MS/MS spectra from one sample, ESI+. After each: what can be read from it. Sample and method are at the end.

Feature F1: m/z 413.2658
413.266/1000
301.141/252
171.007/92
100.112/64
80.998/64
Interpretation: C24H38NaO4+; most likely C24H38O4 as [M+Na]+. No structure assigned. Eluted at 541 s.
Structure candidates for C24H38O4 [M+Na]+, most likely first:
Dioctyl Phthalate, CCCCCCCCOC(=O)c1ccccc1C(=O)OCCCCCCCC (30%)
Diisooctyl phthalate, CC(C)CCCCCOC(=O)c1ccccc1C(=O)OCCCCCC(C)C (14%)
CCCCCCC(C)OC(=O)c1ccccc1C(=O)OC(C)CCCCCC (5%)
none of these (51%)

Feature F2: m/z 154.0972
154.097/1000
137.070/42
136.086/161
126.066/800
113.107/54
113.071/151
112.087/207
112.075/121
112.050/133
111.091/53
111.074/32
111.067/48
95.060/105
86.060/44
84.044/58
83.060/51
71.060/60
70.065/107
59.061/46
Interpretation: Main product ions: 136.086 C7H10N3+, 126.066 C5H8N3O+, 113.071 C5H9N2O+, 112.087 C5H10N3+, 112.075 C6H10NO+, 112.050 C4H6N3O+. C7H12N3O+; most likely C7H11N3O as [M+H]+. No structure assigned. Eluted at 702 s.
Structure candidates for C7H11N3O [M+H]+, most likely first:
N-Acetylhistamine, CC(=O)NCCc1c[nH]cn1 (22%)
none of these (78%)

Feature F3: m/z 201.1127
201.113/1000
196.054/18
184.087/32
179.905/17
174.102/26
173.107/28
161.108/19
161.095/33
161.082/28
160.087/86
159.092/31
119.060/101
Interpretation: Assigned ions: 184.087 C11H10N3+, 160.087 C9H10N3+, 159.092 C10H11N2+, 119.060 C7H7N2+. Tentative composition C11H13N4+. Eluted at 704 s.

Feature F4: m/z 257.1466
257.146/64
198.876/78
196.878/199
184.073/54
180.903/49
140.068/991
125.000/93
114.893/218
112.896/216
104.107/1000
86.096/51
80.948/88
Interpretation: The ion is C10H22N2NaO4+. This ion alone may not settle the call. Eluted at 15 s.

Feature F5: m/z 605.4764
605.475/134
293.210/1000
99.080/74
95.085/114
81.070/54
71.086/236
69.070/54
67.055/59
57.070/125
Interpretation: Fragment formulas: 293.210 C18H29O3+, 95.085 C7H11+, 71.086 C5H11+, 57.070 C4H9+. Tentative composition C37H65O6+. Eluted at 601 s.

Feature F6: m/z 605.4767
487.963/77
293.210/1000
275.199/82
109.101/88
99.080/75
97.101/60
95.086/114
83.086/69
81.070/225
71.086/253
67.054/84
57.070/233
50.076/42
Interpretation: Main product ions: 293.210 C18H29O3+, 71.086 C5H11+. Tentative composition C37H65O6+. Eluted at 571 s.

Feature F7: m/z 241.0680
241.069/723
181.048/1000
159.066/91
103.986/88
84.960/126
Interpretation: Peaks explained: 181.048 C7H10NaO4+, 159.066 C7H11O4+. [M+Na]+ of C9H14O6: triacetin, CC(=O)OCC(COC(C)=O)OC(C)=O, or an isomer much like it. Eluted at 155 s.
Structure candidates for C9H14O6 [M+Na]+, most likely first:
triacetin, CC(=O)OCC(COC(C)=O)OC(C)=O (45%)
none of these (55%)

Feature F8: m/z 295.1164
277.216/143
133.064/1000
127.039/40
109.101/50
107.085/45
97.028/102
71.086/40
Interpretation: Fragment formulas: 133.064 C9H9O+, 127.039 C6H7O3+, 109.101 C8H13+, 107.085 C8H11+, 97.028 C5H5O2+, 71.086 C5H11+. The ion is C15H19O6+. Eluted at 334 s.

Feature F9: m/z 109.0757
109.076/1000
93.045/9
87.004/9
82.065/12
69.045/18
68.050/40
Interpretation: Fragments: 69.045 C3H5N2+, 68.050 C4H6N+. The ion is C6H9N2+. Eluted at 702 s.

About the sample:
Species: Mus musculus
Acquired on: Q Exactive
Study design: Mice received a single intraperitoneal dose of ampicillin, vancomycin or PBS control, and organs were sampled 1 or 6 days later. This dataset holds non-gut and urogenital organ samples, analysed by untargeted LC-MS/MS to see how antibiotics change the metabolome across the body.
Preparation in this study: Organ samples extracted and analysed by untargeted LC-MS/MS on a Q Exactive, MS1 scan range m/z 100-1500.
Sex: female
Material: blood
Project: ABX 3D Mouse Plates 22-28
Tags: 3DMouse
